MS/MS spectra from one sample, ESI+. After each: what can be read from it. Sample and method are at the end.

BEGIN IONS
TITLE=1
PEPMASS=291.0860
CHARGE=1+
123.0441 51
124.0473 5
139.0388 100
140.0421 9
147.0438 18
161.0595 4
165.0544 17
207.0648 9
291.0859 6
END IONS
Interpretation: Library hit: epicatechin; C15H14O6; [M+H]+; Oc1cc(O)c2c(c1)OC(c1ccc(O)c(O)c1)C(O)C2. Alternative with the same formula: 3`,4,4`,5,7-Pentahydroxyflavan (Oc1cc(O)c2c(c1)OC(c1ccc(O)c(O)c1)CC2O). Retention time: 69 s.
Fragment ions: 123.0441 C7H7O2+; 139.0388 C7H7O3+; 147.0438 C9H7O2+; 161.0595 C10H9O2+; 165.0544 C9H9O3+; 207.0648 C11H11O4+ (loss of C4H4O2); 291.0859 precursor

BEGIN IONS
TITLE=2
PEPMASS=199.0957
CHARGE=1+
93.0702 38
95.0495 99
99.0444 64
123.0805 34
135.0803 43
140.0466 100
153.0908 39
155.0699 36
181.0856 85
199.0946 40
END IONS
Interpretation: The ion is C10H15O4+. (p = 1.00). Retention time: 69 s.
Fragment ions: 93.0702 C7H9+; 95.0495 C6H7O+; 99.0444 C5H7O2+; 140.0466 C7H8O3+•; 155.0699 C8H11O3+ (loss of C2H4O); 181.0856 C10H13O3+ (loss of H2O); 199.0946 precursor

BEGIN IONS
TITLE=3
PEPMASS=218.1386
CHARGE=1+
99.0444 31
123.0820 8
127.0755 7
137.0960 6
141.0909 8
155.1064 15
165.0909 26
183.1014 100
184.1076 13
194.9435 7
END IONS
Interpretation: Ion C10H20NO4+, likely [M+NH4]+ of C10H16O4; structure open. (p = 0.99). Retention time: 71 s.
Fragment ions: 99.0444 C5H7O2+; 127.0755 C7H11O2+ (loss of C3H9NO2); 137.0960 C9H13O+ (loss of CH7NO3); 141.0909 C8H13O2+ (loss of C2H7NO2); 155.1064 C9H15O2+ (loss of CH5NO2); 165.0909 C10H13O2+ (loss of 2 H2O + NH3); 183.1014 C10H15O3+ (loss of H2O + NH3)
Candidates for C10H16O4 [M+NH4]+, with the chance of each: 6,9-dioxo-decanoic acid, CC(=O)CCC(=O)CCCCC(=O)O, p=0.18; something else, p=0.82

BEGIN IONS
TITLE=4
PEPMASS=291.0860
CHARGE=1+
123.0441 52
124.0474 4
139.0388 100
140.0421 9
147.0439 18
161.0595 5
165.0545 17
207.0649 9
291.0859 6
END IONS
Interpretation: Neutral formula C15H14O6 ([M+H]+); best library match epicatechin, SMILES Oc1cc(O)c2c(c1)OC(c1ccc(O)c(O)c1)C(O)C2. Ambiguous: 3`,4,4`,5,7-Pentahydroxyflavan (Oc1cc(O)c2c(c1)OC(c1ccc(O)c(O)c1)CC2O) fits too. Retention time: 75 s.
Fragment ions: 123.0441 C7H7O2+; 139.0388 C7H7O3+; 147.0439 C9H7O2+; 161.0595 C10H9O2+; 165.0545 C9H9O3+; 207.0649 C11H11O4+ (loss of C4H4O2); 291.0859 precursor

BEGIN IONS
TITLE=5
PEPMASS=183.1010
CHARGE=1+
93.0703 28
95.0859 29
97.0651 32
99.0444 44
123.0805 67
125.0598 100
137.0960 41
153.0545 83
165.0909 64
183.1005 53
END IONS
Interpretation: The ion is C10H15O3+. (p = 1.00). Retention time: 76 s.
Fragment ions: 93.0703 C7H9+ (loss of C3H6O3); 95.0859 C7H11+ (loss of C3H4O3); 97.0651 C6H9O+ (loss of C4H6O2); 99.0444 C5H7O2+ (loss of C5H8O); 125.0598 C7H9O2+ (loss of C3H6O); 137.0960 C9H13O+ (loss of CH2O2); 153.0545 C8H9O3+ (loss of C2H6); 165.0909 C10H13O2+ (loss of H2O); 183.1005 precursor

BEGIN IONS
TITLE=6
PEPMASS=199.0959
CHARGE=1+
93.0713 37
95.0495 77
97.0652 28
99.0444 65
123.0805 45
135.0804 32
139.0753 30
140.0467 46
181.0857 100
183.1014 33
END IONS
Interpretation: Ion C10H15O4+, likely [M+H]+ of C10H14O4; structure open. (p = 0.94). Retention time: 76 s.
Fragment ions: 95.0495 C6H7O+; 97.0652 C6H9O+; 99.0444 C5H7O2+; 139.0753 C8H11O2+ (loss of C2H4O2); 140.0467 C7H8O3+•; 181.0857 C10H13O3+ (loss of H2O)

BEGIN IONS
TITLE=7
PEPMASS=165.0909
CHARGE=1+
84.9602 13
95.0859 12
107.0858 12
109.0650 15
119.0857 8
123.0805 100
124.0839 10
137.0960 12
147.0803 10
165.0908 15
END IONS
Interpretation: The ion is C10H13O2+. (p = 1.00) Co-elutes with scan 5, which gives this ion as a fragment: possibly formed in the source. Retention time: 77 s.
Fragment ions: 95.0859 C7H11+ (loss of C3H2O2); 107.0858 C8H11+ (loss of C2H2O2); 109.0650 C7H9O+ (loss of C3H4O); 119.0857 C9H11+ (loss of CH2O2); 137.0960 C9H13O+ (loss of CO); 147.0803 C10H11O+ (loss of H2O); 165.0908 precursor

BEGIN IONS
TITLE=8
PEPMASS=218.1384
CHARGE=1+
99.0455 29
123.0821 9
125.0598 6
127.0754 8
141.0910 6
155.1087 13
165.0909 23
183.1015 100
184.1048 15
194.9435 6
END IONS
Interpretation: Ion C10H20NO4+, likely [M+NH4]+ of C10H16O4; structure open. (p = 0.99). Retention time: 77 s.
Fragment ions: 125.0598 C7H9O2+ (loss of C3H11NO2); 127.0754 C7H11O2+ (loss of C3H9NO2); 141.0910 C8H13O2+ (loss of C2H7NO2); 165.0909 C10H13O2+ (loss of 2 H2O + NH3); 183.1015 C10H15O3+ (loss of H2O + NH3)
Candidates for C10H16O4 [M+NH4]+, with the chance of each: 6,9-dioxo-decanoic acid, CC(=O)CCC(=O)CCCCC(=O)O, p=0.18; something else, p=0.82

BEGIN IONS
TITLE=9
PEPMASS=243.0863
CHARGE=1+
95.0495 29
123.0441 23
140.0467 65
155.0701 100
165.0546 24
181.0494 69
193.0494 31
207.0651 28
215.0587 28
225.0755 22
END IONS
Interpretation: Ion C11H15O6+, likely [M+H]+ of C11H14O6; structure open. (p = 0.96). Retention time: 78 s.
Fragment ions: 95.0495 C6H7O+; 123.0441 C7H7O2+; 140.0467 C7H8O3+•; 155.0701 C8H11O3+ (loss of C3H4O3); 165.0546 C9H9O3+ (loss of C2H6O3); 181.0494 C9H9O4+ (loss of C2H6O2); 193.0494 C10H9O4+ (loss of CH6O2); 207.0651 C11H11O4+ (loss of 2 H2O); 225.0755 C11H13O5+ (loss of H2O)
Candidates for C11H14O6 [M+H]+, with the chance of each: 2,3-dihydroxy-1-(4-hydroxy-3,5-dimethoxyphenyl)propan-1-one, COc1cc(C(=O)C(O)CO)cc(OC)c1O, p=0.48; methyl 2-hydroxy-2-(4-hydroxy-3,5-dimethoxyphenyl)acetate, COC(=O)C(O)c1cc(OC)c(O)c(OC)c1, p=0.04; something else, p=0.48

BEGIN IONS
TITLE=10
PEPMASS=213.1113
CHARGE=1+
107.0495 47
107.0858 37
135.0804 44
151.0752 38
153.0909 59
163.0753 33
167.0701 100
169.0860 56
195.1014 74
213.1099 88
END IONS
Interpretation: Unassigned. Retention time: 79 s.

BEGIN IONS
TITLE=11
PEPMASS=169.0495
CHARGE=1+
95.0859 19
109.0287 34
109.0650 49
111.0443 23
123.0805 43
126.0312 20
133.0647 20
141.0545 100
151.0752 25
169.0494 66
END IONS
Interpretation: The ion is C8H9O4+. (p = 1.00). Retention time: 79 s.
Fragment ions: 109.0287 C6H5O2+ (loss of C2H4O2); 111.0443 C6H7O2+ (loss of C2H2O2); 126.0312 C6H6O3+•; 141.0545 C7H9O3+ (loss of CO); 169.0494 precursor

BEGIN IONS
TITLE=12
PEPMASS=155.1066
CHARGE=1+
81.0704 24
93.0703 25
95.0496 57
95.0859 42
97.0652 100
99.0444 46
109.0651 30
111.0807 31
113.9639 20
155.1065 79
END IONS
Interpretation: The ion is C9H15O2+. (p = 1.00). Retention time: 79 s.
Fragment ions: 81.0704 C6H9+ (loss of C3H6O2); 93.0703 C7H9+ (loss of C2H6O2); 95.0496 C6H7O+ (loss of C3H8O); 95.0859 C7H11+ (loss of C2H4O2); 97.0652 C6H9O+ (loss of C3H6O); 99.0444 C5H7O2+ (loss of C4H8); 109.0651 C7H9O+ (loss of C2H6O); 111.0807 C7H11O+ (loss of C2H4O); 155.1065 precursor

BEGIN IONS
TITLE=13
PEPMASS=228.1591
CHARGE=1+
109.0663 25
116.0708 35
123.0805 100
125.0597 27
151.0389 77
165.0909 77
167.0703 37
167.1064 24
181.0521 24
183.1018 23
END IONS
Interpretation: The ion is C12H22NO3+. (p = 1.00). Retention time: 80 s.
Fragment ions: 125.0597 C7H9O2+; 165.0909 C10H13O2+ (loss of C2H9NO); 167.1064 C10H15O2+ (loss of C2H7NO); 183.1018 C10H15O3+ (loss of C2H7N)

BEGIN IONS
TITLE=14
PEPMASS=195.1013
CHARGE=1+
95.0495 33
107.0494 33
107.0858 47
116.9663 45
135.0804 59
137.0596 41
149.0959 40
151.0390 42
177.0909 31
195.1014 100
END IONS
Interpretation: Ion C11H15O3+, likely [M+H]+ of C11H14O3; structure open. (p = 0.92). Retention time: 80 s.
Fragment ions: 95.0495 C6H7O+; 107.0494 C7H7O+ (loss of C4H8O2); 107.0858 C8H11+ (loss of C3H4O3); 137.0596 C8H9O2+ (loss of C3H6O); 151.0390 C8H7O3+ (loss of C3H8); 177.0909 C11H13O2+ (loss of H2O); 195.1014 precursor

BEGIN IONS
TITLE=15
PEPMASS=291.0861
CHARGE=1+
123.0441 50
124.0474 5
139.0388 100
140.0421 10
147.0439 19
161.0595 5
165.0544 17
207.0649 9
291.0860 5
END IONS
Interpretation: [M+H]+ of epicatechin (C15H14O6); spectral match. c1c(O)cc2c(c1O)CC(O)C(c1ccc(O)c(O)c1)O2 Could also be 3`,4,4`,5,7-Pentahydroxyflavan (Oc1cc(O)c2c(c1)OC(c1ccc(O)c(O)c1)CC2O). Retention time: 81 s.
Fragment ions: 123.0441 C7H7O2+; 139.0388 C7H7O3+; 147.0439 C9H7O2+; 161.0595 C10H9O2+; 165.0544 C9H9O3+; 207.0649 C11H11O4+ (loss of C4H4O2); 291.0860 precursor

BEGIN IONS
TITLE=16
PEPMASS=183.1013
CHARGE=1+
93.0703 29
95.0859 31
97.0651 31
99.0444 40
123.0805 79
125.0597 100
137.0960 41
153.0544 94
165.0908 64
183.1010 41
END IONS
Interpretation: The ion is C10H15O3+. (p = 1.00). Retention time: 82 s.
Fragment ions: 93.0703 C7H9+ (loss of C3H6O3); 95.0859 C7H11+ (loss of C3H4O3); 97.0651 C6H9O+ (loss of C4H6O2); 99.0444 C5H7O2+ (loss of C5H8O); 125.0597 C7H9O2+ (loss of C3H6O); 137.0960 C9H13O+ (loss of CH2O2); 153.0544 C8H9O3+ (loss of C2H6); 165.0908 C10H13O2+ (loss of H2O); 183.1010 precursor

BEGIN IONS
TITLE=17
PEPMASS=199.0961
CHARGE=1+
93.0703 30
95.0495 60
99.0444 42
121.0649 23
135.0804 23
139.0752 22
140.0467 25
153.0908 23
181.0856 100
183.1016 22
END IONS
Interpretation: Ion C10H15O4+, likely [M+H]+ of C10H14O4; structure open. (p = 0.83). Retention time: 82 s.
Fragment ions: 93.0703 C7H9+; 95.0495 C6H7O+; 99.0444 C5H7O2+; 121.0649 C8H9O+ (loss of C2H6O3); 139.0752 C8H11O2+ (loss of C2H4O2); 140.0467 C7H8O3+•; 181.0856 C10H13O3+ (loss of H2O)

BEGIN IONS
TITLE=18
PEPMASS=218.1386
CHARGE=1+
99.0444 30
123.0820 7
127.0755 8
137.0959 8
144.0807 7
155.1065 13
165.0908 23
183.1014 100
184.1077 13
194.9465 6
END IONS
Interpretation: Ion C10H20NO4+, likely [M+NH4]+ of C10H16O4; structure open. (p = 0.99). Retention time: 83 s.
Fragment ions: 99.0444 C5H7O2+; 127.0755 C7H11O2+ (loss of C3H9NO2); 137.0959 C9H13O+ (loss of CH7NO3); 155.1065 C9H15O2+ (loss of CH5NO2); 165.0908 C10H13O2+ (loss of 2 H2O + NH3); 183.1014 C10H15O3+ (loss of H2O + NH3)
Candidates for C10H16O4 [M+NH4]+, with the chance of each: 6,9-dioxo-decanoic acid, CC(=O)CCC(=O)CCCCC(=O)O, p=0.18; something else, p=0.82

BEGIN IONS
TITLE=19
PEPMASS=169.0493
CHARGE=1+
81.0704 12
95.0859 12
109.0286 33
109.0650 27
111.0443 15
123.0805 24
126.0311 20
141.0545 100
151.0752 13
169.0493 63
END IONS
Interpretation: The ion is C8H9O4+. (p = 1.00). Retention time: 85 s.
Fragment ions: 81.0704 C6H9+ (loss of C2O4); 109.0286 C6H5O2+ (loss of C2H4O2); 111.0443 C6H7O2+ (loss of C2H2O2); 126.0311 C6H6O3+•; 141.0545 C7H9O3+ (loss of CO); 169.0493 precursor

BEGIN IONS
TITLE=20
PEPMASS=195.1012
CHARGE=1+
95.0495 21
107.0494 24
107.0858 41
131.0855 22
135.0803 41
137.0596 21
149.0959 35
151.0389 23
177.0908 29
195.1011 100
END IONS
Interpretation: The ion is C11H15O3+. (p = 1.00). Retention time: 86 s.
Fragment ions: 95.0495 C6H7O+; 107.0494 C7H7O+ (loss of C4H8O2); 107.0858 C8H11+ (loss of C3H4O3); 131.0855 C10H11+ (loss of CH2O2 + H2O); 137.0596 C8H9O2+ (loss of C3H6O); 151.0389 C8H7O3+ (loss of C3H8); 177.0908 C11H13O2+ (loss of H2O); 195.1011 precursor

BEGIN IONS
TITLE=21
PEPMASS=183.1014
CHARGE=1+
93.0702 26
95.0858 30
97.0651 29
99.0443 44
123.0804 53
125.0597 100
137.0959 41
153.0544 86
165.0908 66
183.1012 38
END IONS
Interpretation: The ion is C10H15O3+. (p = 1.00). Retention time: 88 s.
Fragment ions: 93.0702 C7H9+ (loss of C3H6O3); 95.0858 C7H11+ (loss of C3H4O3); 97.0651 C6H9O+ (loss of C4H6O2); 99.0443 C5H7O2+ (loss of C5H8O); 125.0597 C7H9O2+ (loss of C3H6O); 137.0959 C9H13O+ (loss of CH2O2); 153.0544 C8H9O3+ (loss of C2H6); 165.0908 C10H13O2+ (loss of H2O); 183.1012 precursor

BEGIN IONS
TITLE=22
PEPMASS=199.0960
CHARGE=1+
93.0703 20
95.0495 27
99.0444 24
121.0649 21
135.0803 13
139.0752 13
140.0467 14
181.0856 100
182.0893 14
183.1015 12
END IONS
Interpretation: The ion is C10H15O4+. (p = 1.00). Retention time: 88 s.
Fragment ions: 93.0703 C7H9+; 95.0495 C6H7O+; 99.0444 C5H7O2+; 121.0649 C8H9O+ (loss of C2H6O3); 139.0752 C8H11O2+ (loss of C2H4O2); 140.0467 C7H8O3+•; 181.0856 C10H13O3+ (loss of H2O)

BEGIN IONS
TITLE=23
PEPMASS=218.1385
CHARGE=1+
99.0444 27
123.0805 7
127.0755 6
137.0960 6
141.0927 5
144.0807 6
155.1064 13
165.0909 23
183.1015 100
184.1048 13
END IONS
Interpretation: Ion C10H20NO4+, likely [M+NH4]+ of C10H16O4; structure open. (p = 0.99). Retention time: 89 s.
Fragment ions: 99.0444 C5H7O2+; 127.0755 C7H11O2+ (loss of C3H9NO2); 137.0960 C9H13O+ (loss of CH7NO3); 155.1064 C9H15O2+ (loss of CH5NO2); 165.0909 C10H13O2+ (loss of 2 H2O + NH3); 183.1015 C10H15O3+ (loss of H2O + NH3)
Candidates for C10H16O4 [M+NH4]+, with the chance of each: 6,9-dioxo-decanoic acid, CC(=O)CCC(=O)CCCCC(=O)O, p=0.18; something else, p=0.82

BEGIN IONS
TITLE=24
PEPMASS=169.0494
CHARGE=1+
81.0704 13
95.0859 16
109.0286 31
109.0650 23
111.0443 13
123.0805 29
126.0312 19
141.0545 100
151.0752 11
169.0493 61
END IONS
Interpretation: The ion is C8H9O4+. (p = 1.00). Retention time: 91 s.
Fragment ions: 81.0704 C6H9+ (loss of C2O4); 109.0286 C6H5O2+ (loss of C2H4O2); 111.0443 C6H7O2+ (loss of C2H2O2); 126.0312 C6H6O3+•; 141.0545 C7H9O3+ (loss of CO); 169.0493 precursor

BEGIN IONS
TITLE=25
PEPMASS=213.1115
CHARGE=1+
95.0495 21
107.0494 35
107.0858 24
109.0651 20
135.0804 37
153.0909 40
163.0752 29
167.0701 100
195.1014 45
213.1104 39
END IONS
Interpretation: The ion is C11H17O4+. (p = 1.00). Retention time: 91 s.
Fragment ions: 95.0495 C6H7O+; 107.0494 C7H7O+; 107.0858 C8H11+; 109.0651 C7H9O+; 163.0752 C10H11O2+ (loss of CH6O2); 167.0701 C9H11O3+ (loss of C2H6O); 195.1014 C11H15O3+ (loss of H2O); 213.1104 precursor

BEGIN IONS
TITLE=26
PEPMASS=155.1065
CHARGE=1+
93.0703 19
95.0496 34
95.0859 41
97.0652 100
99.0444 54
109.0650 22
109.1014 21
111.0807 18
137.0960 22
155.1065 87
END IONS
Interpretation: The ion is C9H15O2+. (p = 1.00). Retention time: 91 s.
Fragment ions: 93.0703 C7H9+ (loss of C2H6O2); 95.0496 C6H7O+ (loss of C3H8O); 95.0859 C7H11+ (loss of C2H4O2); 97.0652 C6H9O+ (loss of C3H6O); 99.0444 C5H7O2+ (loss of C4H8); 109.0650 C7H9O+ (loss of C2H6O); 109.1014 C8H13+ (loss of CH2O2); 111.0807 C7H11O+ (loss of C2H4O); 137.0960 C9H13O+ (loss of H2O); 155.1065 precursor

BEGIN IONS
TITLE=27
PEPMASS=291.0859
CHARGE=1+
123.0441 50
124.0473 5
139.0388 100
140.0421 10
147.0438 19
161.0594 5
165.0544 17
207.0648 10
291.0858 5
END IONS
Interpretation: [M+H]+ of epicatechin (C15H14O6); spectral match. Oc1cc(O)c2c(c1)OC(c1ccc(O)c(O)c1)C(O)C2 Ambiguous: 3`,4,4`,5,7-Pentahydroxyflavan (Oc1cc(O)c2c(c1)OC(c1ccc(O)c(O)c1)CC2O) fits too. Retention time: 93 s.
Fragment ions: 123.0441 C7H7O2+; 139.0388 C7H7O3+; 147.0438 C9H7O2+; 161.0594 C10H9O2+; 165.0544 C9H9O3+; 207.0648 C11H11O4+ (loss of C4H4O2); 291.0858 precursor

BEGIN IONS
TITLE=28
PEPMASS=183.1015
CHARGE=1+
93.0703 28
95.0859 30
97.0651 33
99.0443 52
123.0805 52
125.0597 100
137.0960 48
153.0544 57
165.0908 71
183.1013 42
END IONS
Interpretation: The ion is C10H15O3+. (p = 1.00). Retention time: 94 s.
Fragment ions: 93.0703 C7H9+ (loss of C3H6O3); 95.0859 C7H11+ (loss of C3H4O3); 97.0651 C6H9O+ (loss of C4H6O2); 99.0443 C5H7O2+ (loss of C5H8O); 125.0597 C7H9O2+ (loss of C3H6O); 137.0960 C9H13O+ (loss of CH2O2); 153.0544 C8H9O3+ (loss of C2H6); 165.0908 C10H13O2+ (loss of H2O); 183.1013 precursor

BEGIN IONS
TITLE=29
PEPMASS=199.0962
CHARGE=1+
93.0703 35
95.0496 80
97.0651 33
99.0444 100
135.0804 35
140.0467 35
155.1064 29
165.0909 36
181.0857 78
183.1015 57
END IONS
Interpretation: Ion C10H15O4+, likely [M+H]+ of C10H14O4; structure open. (p = 0.96). Retention time: 94 s.
Fragment ions: 93.0703 C7H9+; 95.0496 C6H7O+; 97.0651 C6H9O+; 99.0444 C5H7O2+; 140.0467 C7H8O3+•; 155.1064 C9H15O2+ (loss of CO2); 181.0857 C10H13O3+ (loss of H2O)

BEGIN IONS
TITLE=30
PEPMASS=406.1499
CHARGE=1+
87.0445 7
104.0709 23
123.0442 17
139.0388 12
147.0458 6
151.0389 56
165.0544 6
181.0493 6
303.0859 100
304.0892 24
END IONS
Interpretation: Ion C20H24NO8+, likely [M+H]+ of C20H23NO8; structure open. (p = 0.95). Retention time: 94 s.
Fragment ions: 87.0445 C4H7O2+; 104.0709 C4H10NO2+; 123.0442 C7H7O2+; 139.0388 C7H7O3+; 151.0389 C8H7O3+; 165.0544 C9H9O3+; 181.0493 C9H9O4+; 303.0859 C16H15O6+
Candidates for C20H23NO8 [M+H]+, with the chance of each: O=C(O)CCCNCc1c(O)cc(O)c2c1OC(c1ccc(O)c(O)c1)C(O)C2 (in silico), p=0.20; something else, p=0.80

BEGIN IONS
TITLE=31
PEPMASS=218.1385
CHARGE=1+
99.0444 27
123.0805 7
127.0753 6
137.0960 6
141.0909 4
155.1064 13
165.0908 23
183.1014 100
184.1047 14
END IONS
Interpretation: Ion C10H20NO4+, likely [M+NH4]+ of C10H16O4; structure open. (p = 0.99). Retention time: 94 s.
Fragment ions: 99.0444 C5H7O2+; 127.0753 C7H11O2+ (loss of C3H9NO2); 137.0960 C9H13O+ (loss of CH7NO3); 141.0909 C8H13O2+ (loss of C2H7NO2); 155.1064 C9H15O2+ (loss of CH5NO2); 165.0908 C10H13O2+ (loss of 2 H2O + NH3); 183.1014 C10H15O3+ (loss of H2O + NH3)
Candidates for C10H16O4 [M+NH4]+, with the chance of each: 6,9-dioxo-decanoic acid, CC(=O)CCC(=O)CCCCC(=O)O, p=0.18; something else, p=0.82

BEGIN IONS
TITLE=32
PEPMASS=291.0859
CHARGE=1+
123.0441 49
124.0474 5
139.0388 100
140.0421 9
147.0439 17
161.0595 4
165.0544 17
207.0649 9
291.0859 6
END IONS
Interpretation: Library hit: epicatechin; C15H14O6; [M+H]+; Oc1cc(O)c2c(c1)OC(c1ccc(O)c(O)c1)C(O)C2. The spectrum does not separate it from 3`,4,4`,5,7-Pentahydroxyflavan (Oc1cc(O)c2c(c1)OC(c1ccc(O)c(O)c1)CC2O). Retention time: 99 s.
Fragment ions: 123.0441 C7H7O2+; 139.0388 C7H7O3+; 147.0439 C9H7O2+; 161.0595 C10H9O2+; 165.0544 C9H9O3+; 207.0649 C11H11O4+ (loss of C4H4O2); 291.0859 precursor

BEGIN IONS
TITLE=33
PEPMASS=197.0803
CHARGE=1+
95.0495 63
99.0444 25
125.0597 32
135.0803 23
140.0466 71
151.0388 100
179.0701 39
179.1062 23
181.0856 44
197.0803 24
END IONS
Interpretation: The ion is C10H13O4+. (p = 1.00). Retention time: 99 s.
Fragment ions: 95.0495 C6H7O+; 99.0444 C5H7O2+ (loss of C5H6O2); 125.0597 C7H9O2+ (loss of C3H4O2); 140.0466 C7H8O3+•; 151.0388 C8H7O3+ (loss of C2H6O); 179.0701 C10H11O3+ (loss of H2O); 197.0803 precursor

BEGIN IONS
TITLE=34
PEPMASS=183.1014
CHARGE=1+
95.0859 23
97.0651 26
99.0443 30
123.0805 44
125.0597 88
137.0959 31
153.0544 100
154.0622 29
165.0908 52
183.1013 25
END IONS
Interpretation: The ion is C10H15O3+. (p = 1.00). Retention time: 99 s.
Fragment ions: 95.0859 C7H11+ (loss of C3H4O3); 97.0651 C6H9O+ (loss of C4H6O2); 99.0443 C5H7O2+ (loss of C5H8O); 125.0597 C7H9O2+ (loss of C3H6O); 137.0959 C9H13O+ (loss of CH2O2); 153.0544 C8H9O3+ (loss of C2H6); 154.0622 C8H10O3+•; 165.0908 C10H13O2+ (loss of H2O); 183.1013 precursor

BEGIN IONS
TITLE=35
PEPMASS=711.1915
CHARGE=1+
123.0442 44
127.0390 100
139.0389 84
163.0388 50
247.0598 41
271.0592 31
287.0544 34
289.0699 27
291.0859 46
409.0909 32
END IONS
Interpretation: Ion C35H35O16+, likely [M+H]+ of C35H34O16; structure open. (p = 0.98). Retention time: 100 s.
Fragment ions: 123.0442 C7H7O2+; 127.0390 C6H7O3+; 139.0389 C7H7O3+; 163.0388 C9H7O3+; 247.0598 C13H11O5+; 271.0592 C15H11O5+; 287.0544 C15H11O6+; 289.0699 C15H13O6+; 291.0859 C15H15O6+; 409.0909 C22H17O8+
Candidates for C35H34O16 [M+H]+, with the chance of each: Oc1cc(O)c2c(c1)OC(c1ccc(O)c(O)c1)C(OC1OCC(O)C(O)C1O)C2c1c(O)cc(O)c2c1OC(c1ccc(O)c(O)c1)C(O)C2 (in silico), p=0.16; Oc1cc(O)c2c(c1)OC(c1ccc(O)c(O)c1)C(O)C2c1c(OC2OCC(O)C(O)C2O)cc(O)c2c1OC(c1ccc(O)c(O)c1)C(O)C2, p=0.06; something else, p=0.78

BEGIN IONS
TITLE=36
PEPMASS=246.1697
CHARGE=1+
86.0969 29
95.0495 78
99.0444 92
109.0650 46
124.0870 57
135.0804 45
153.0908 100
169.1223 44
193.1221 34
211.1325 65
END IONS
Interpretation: The ion is C12H24NO4+. (p = 1.00). Retention time: 101 s.
Fragment ions: 95.0495 C6H7O+; 99.0444 C5H7O2+; 109.0650 C7H9O+; 169.1223 C10H17O2+ (loss of C2H7NO2); 193.1221 C12H17O2+ (loss of 2 H2O + NH3); 211.1325 C12H19O3+ (loss of H2O + NH3)

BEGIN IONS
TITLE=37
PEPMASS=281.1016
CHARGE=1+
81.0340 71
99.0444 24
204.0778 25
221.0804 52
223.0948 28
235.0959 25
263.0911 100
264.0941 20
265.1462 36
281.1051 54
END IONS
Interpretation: Best ion formula, uncertain: C14H17O6+. (p = 0.59). Retention time: 102 s.
Fragment ions: 81.0340 C5H5O+; 99.0444 C5H7O2+; 204.0778 C12H12O3+•; 221.0804 C12H13O4+ (loss of C2H4O2); 235.0959 C13H15O4+ (loss of CH2O2); 263.0911 C14H15O5+ (loss of H2O); 281.1051 precursor

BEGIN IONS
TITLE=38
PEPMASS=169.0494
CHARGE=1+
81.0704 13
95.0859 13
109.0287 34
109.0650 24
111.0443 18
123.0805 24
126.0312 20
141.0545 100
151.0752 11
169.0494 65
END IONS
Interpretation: The ion is C8H9O4+. (p = 1.00). Retention time: 103 s.
Fragment ions: 81.0704 C6H9+ (loss of C2O4); 109.0287 C6H5O2+ (loss of C2H4O2); 111.0443 C6H7O2+ (loss of C2H2O2); 126.0312 C6H6O3+•; 141.0545 C7H9O3+ (loss of CO); 169.0494 precursor

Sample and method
Organism listed for the study: Bike
Instrument: Q Exactive
Preparation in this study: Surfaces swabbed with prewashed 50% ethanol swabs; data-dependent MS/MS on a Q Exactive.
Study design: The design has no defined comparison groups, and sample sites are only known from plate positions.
Sample metadata: setting: bike and helmet surfaces; material: swab of bike, helmet or lock surface; extract: 50% ethanol swab
Project: Wide MS Course Human Habitat Group 1
